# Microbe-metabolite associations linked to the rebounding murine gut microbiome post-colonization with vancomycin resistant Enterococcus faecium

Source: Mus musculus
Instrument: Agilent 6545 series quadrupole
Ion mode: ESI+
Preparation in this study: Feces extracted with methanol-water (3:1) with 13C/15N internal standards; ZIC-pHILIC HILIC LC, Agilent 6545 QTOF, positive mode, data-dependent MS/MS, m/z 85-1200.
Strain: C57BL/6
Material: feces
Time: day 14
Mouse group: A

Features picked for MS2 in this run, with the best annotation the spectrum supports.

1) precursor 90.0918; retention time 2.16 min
43.054 12 C3H7+ (CH5NO lost)
44.049 6 C2H6N+ (C2H6O lost)
45.033 18 C2H5O+ (C2H7N lost)
46.065 6 C2H8N+ (C2H4O lost)
55.054 30 C4H7+ (H2O + NH3 lost)
70.064 7
72.080 100 C4H10N+ (H2O lost)
73.063 17
90.091 64 precursor
Best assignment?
C4H12NO+; most likely C4H11NO as [M+H]+. No structure assigned.
Candidates for C4H11NO [M+H]+, with the chance of each: Dimethylethanolamine, CN(C)CCO (0.40); 4-Amino-1-butanol, NCCCCO (0.09); 3-aminobutan-2-ol, CC(N)C(C)O (0.04); something else (0.47)

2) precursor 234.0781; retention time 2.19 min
112.074 34 C4H11NNaO+ (C3H6O3S lost)
125.020 2
144.993 74 C3H6NaO3S+ (C4H11NO lost)
151.863 2
192.887 2
205.130 2
216.139 2
234.077 100 precursor
Annotation?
C7H17NNaO4S+; most likely C7H17NO4S as [M+Na]+. No structure assigned. Likely class: Organic sulfonic acids and derivatives.
Candidates for C7H17NO4S [M+Na]+, with the chance of each: C[N+](C)(CCO)CCCS(=O)(=O)[O-] (0.33); something else (0.67)

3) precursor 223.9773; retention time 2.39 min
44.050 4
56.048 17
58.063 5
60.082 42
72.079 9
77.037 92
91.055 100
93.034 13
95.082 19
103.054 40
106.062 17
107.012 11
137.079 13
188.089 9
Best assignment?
No confident match or formula.

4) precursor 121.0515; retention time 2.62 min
40.018 37 C2H2N+ (C3H3N3 lost)
43.029 4
51.023 2
52.018 19 C3H2N+ (C2H3N3 lost)
67.029 100 C3H3N2+ (C2H2N2 lost)
77.013 4
94.040 27 C4H4N3+ (HCN lost)
121.051 5 precursor
Annotation?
Neutral formula C5H4N4 ([M+H]+); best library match Purine, SMILES c1ncc2nc[nH]c2n1.

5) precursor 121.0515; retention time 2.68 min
40.018 37 C2H2N+ (C3H3N3 lost)
43.029 4
51.022 2
52.018 20 C3H2N+ (C2H3N3 lost)
67.029 100 C3H3N2+ (C2H2N2 lost)
77.013 3
94.040 30 C4H4N3+ (HCN lost)
121.051 3 precursor
Which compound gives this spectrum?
Putatively Purine (C5H4N4, [M+H]+): c1ncc2nc[nH]c2n1

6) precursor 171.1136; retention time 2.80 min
46.065 1
81.069 1 C6H9+ (C2H6N2O2 lost)
96.084 1
97.048 1
108.079 1
114.092 7 C6H12NO+ (C2H3NO lost)
125.108 29 C7H13N2+ (CH2O2 lost)
126.091 8 C7H12NO+ (CH3NO lost)
142.087 11 C7H12NO2+ (CH3N lost)
143.118 2 C7H15N2O+ (CO lost)
154.085 4 C8H12NO2+ (NH3 lost)
171.113 100 precursor
Identity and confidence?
Ion formula C8H15N2O2+; adduct and structure open. Likely class: Carboxylic acids and derivatives.

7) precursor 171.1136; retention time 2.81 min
41.038 22 C3H5+ (C5H10N2O2 lost)
42.034 17 C2H4N+ (C6H11NO2 lost)
43.017 25 C2H3O+ (C6H12N2O lost)
43.054 2
44.036 6
44.049 3
47.013 4 CH3O2+ (C7H12N2 lost)
51.023 3
53.038 13 C4H5+ (C4H10N2O2 lost)
54.034 8 C3H4N+ (C5H11NO2 lost)
55.018 9 C3H3O+ (C5H12N2O lost)
55.054 17 C4H7+ (C4H8N2O2 lost)
57.058 100
58.051 4
58.064 9 C3H8N+ (C5H7NO2 lost)
65.039 7 C5H5+ (C3H10N2O2 lost)
67.054 7 C5H7+ (C3H8N2O2 lost)
68.048 7
69.069 11
71.047 4
72.043 13 C3H6NO+ (C5H9NO lost)
80.050 4
81.071 8 C6H9+ (C2H6N2O2 lost)
81.969 2
82.064 11
84.079 14
93.058 17 C6H7N+•
95.057 3
107.071 3
108.080 30 C7H10N+ (CH5NO2 lost)
109.076 11 C6H9N2+ (C2H6O2 lost)
110.080 5
111.092 8 C6H11N2+ (C2H4O2 lost)
125.107 8 C7H13N2+ (CH2O2 lost)
152.060 4
Identity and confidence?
C8H15N2O2+; most likely C8H14N2O2 as [M+H]+. No structure assigned.

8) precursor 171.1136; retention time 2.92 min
43.017 3
55.054 3
58.064 6 C3H8N+ (C5H7NO2 lost)
96.082 4
98.096 2
99.080 3
100.076 2
108.080 15 C7H10N+ (CH5NO2 lost)
114.091 5 C6H12NO+ (C2H3NO lost)
125.107 100 C7H13N2+ (CH2O2 lost)
142.084 3
154.085 6 C8H12NO2+ (NH3 lost)
171.113 17 precursor
Annotation?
C8H15N2O2+; most likely C8H14N2O2 as [M+H]+. No structure assigned.

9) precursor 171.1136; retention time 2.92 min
41.039 18 C3H5+ (C5H10N2O2 lost)
42.034 68 C2H4N+ (C6H11NO2 lost)
43.018 19 C2H3O+ (C6H12N2O lost)
43.041 7
43.053 7
55.018 11 C3H3O+ (C5H12N2O lost)
55.053 3
56.048 4
57.057 100
58.065 20 C3H8N+ (C5H7NO2 lost)
67.040 16
67.053 6
68.050 13 C4H6N+ (C4H9NO2 lost)
69.068 7
72.082 5
77.039 3
79.053 9 C6H7+ (C2H8N2O2 lost)
80.051 15
82.065 5 C5H8N+ (C3H7NO2 lost)
83.061 7 C4H7N2+ (C4H8O2 lost)
84.080 12 C5H10N+ (C3H5NO2 lost)
93.058 10 C6H7N+•
94.064 7 C6H8N+ (C2H7NO2 lost)
95.061 9 C5H7N2+ (C3H8O2 lost)
108.081 27 C7H10N+ (CH5NO2 lost)
109.075 9 C6H9N2+ (C2H6O2 lost)
110.084 10
111.091 12 C6H11N2+ (C2H4O2 lost)
125.107 19 C7H13N2+ (CH2O2 lost)
141.065 3
Best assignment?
C8H15N2O2+; most likely C8H14N2O2 as [M+H]+. No structure assigned.

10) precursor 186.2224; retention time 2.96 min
41.038 100 C3H5+ (C9H23N lost)
44.010 3
44.049 8 C2H6N+ (C10H22 lost)
54.033 7
55.054 7 C4H7+ (C8H21N lost)
57.046 4
57.056 8
57.070 27 C4H9+ (C8H19N lost)
58.064 6
67.053 6
72.068 9
72.080 3
86.096 5 C5H12N+ (C7H16 lost)
96.080 9
108.078 4
125.107 11
126.105 2
127.052 3
Annotation?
Ion formula C12H28N+; adduct and structure open.

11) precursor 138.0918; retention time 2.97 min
51.024 3
53.039 3 C4H5+ (C4H7NO lost)
55.016 2
58.063 2
65.037 4
67.028 3
67.055 4
77.039 72 C6H5+ phenyl
78.046 4
91.054 62 C7H7+ benzyl/tropylium
92.051 2
93.045 5
93.069 57 C7H9+ (CH3NO lost)
103.054 91 C8H7+ (H2O + NH3 lost)
106.912 4
109.052 4
110.070 12
110.092 3
120.080 3
121.064 100 C8H9O+ (NH3 lost)
121.099 4
138.093 5
Identity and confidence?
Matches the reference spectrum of Tyramine. Formula C8H11NO, ion [M+H]+, structure NCCc1ccc(O)cc1.

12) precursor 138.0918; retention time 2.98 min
51.023 47 C4H3+ (C4H9NO lost)
53.038 7 C4H5+ (C4H7NO lost)
65.038 23 C5H5+ (C3H7NO lost)
66.046 2
77.039 100 C6H5+ (C2H7NO lost)
91.054 22 C7H7+ (CH5NO lost)
93.070 2
94.039 3
103.055 6 C8H7+ (H2O + NH3 lost)
What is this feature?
Ion formula C8H12NO+; adduct and structure open. Likely class: Benzene and substituted derivatives.

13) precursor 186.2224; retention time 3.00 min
41.038 20 C3H5+ (C9H23N lost)
43.054 3
57.070 66 C4H9+ (C8H19N lost)
72.082 3
74.096 25 C4H12N+ (C8H16 lost)
82.064 6
120.003 2
128.143 5 C8H18N+ (C4H10 lost)
130.159 58 C8H20N+ (C4H8 lost)
139.108 2
140.119 9
142.048 2
186.222 100 precursor
What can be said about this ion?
Ion formula C12H28N+; adduct and structure open. Likely class: Organonitrogen compounds.

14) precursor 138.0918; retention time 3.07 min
51.023 41 C4H3+ (C4H9NO lost)
55.016 2
65.039 12 C5H5+ (C3H7NO lost)
66.045 4
77.039 100 C6H5+ (C2H7NO lost)
78.045 3
91.054 17 C7H7+ (CH5NO lost)
94.042 3
103.054 9 C8H7+ (H2O + NH3 lost)
What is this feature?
Ion formula C8H12NO+; adduct and structure open.

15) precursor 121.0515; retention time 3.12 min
40.018 37 C2H2N+ (C3H3N3 lost)
43.029 4
52.018 17 C3H2N+ (C2H3N3 lost)
67.029 100 C3H3N2+ (C2H2N2 lost)
77.013 2
77.038 3
94.040 29 C4H4N3+ (HCN lost)
121.051 5 precursor
What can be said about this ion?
Putatively Purine (C5H4N4, [M+H]+): c1ncc2nc[nH]c2n1

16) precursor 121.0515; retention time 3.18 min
40.018 40 C2H2N+ (C3H3N3 lost)
43.029 4
52.018 21 C3H2N+ (C2H3N3 lost)
67.029 100 C3H3N2+ (C2H2N2 lost)
77.013 3
94.040 30 C4H4N3+ (HCN lost)
121.051 5 precursor
What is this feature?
Neutral formula C5H4N4 ([M+H]+); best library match Purine, SMILES c1ncc2nc[nH]c2n1.

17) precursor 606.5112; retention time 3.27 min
223.171 2
237.185 3
265.216 2
277.216 9 C18H29O2+
279.231 17 C18H31O2+
291.232 6 C19H31O2+
293.247 25 C19H33O2+
294.248 2
295.227 3
295.261 2
371.330 3
389.342 10 C26H45O2+
403.357 8 C27H47O2+
417.373 2
425.339 4
457.365 4
475.377 24 C30H51O4+ (C7H17NO lost)
489.394 5 C31H53O4+ (C6H15NO lost)
521.434 3
539.443 5
553.461 6 C37H61O3+ (2 H2O + NH3 lost)
557.457 6 C36H61O4+ (CH7NO lost)
571.471 79 C37H63O4+ (H2O + NH3 lost)
572.475 6
589.483 100 C37H65O5+ (NH3 lost)
590.486 6
606.508 13 precursor
Annotation?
Ion formula C37H68NO5+; adduct and structure open.

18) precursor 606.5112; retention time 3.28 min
81.070 7 C6H9+
95.085 10 C7H11+
97.099 4
109.101 9 C8H13+
121.100 5 C9H13+
123.116 10 C9H15+
125.096 5 C8H13O+
137.132 7 C10H17+
171.102 8 C9H15O3+
195.137 5
223.169 4 C14H23O2+
237.183 4
261.219 6
263.237 5 C18H31O+
277.215 16 C18H29O2+
279.231 29 C18H31O2+
280.234 4
291.231 13 C19H31O2+
293.247 29 C19H33O2+
319.261 4
371.332 9 C26H43O+
389.341 34 C26H45O2+
403.356 35 C27H47O2+
407.329 4
425.340 12
457.367 7
473.399 4 C31H53O3+ (C6H15NO2 lost)
475.377 46 C30H51O4+ (C7H17NO lost)
489.393 4
521.434 8 C36H57O2+ (CH11NO3 lost)
539.444 19 C36H59O3+ (CH9NO2 lost)
553.461 16 C37H61O3+ (2 H2O + NH3 lost)
557.458 10
571.471 100 C37H63O4+ (H2O + NH3 lost)
572.476 7
589.486 27
Which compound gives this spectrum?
C37H68NO5+; most likely C37H64O5 as [M+NH4]+. No structure assigned.
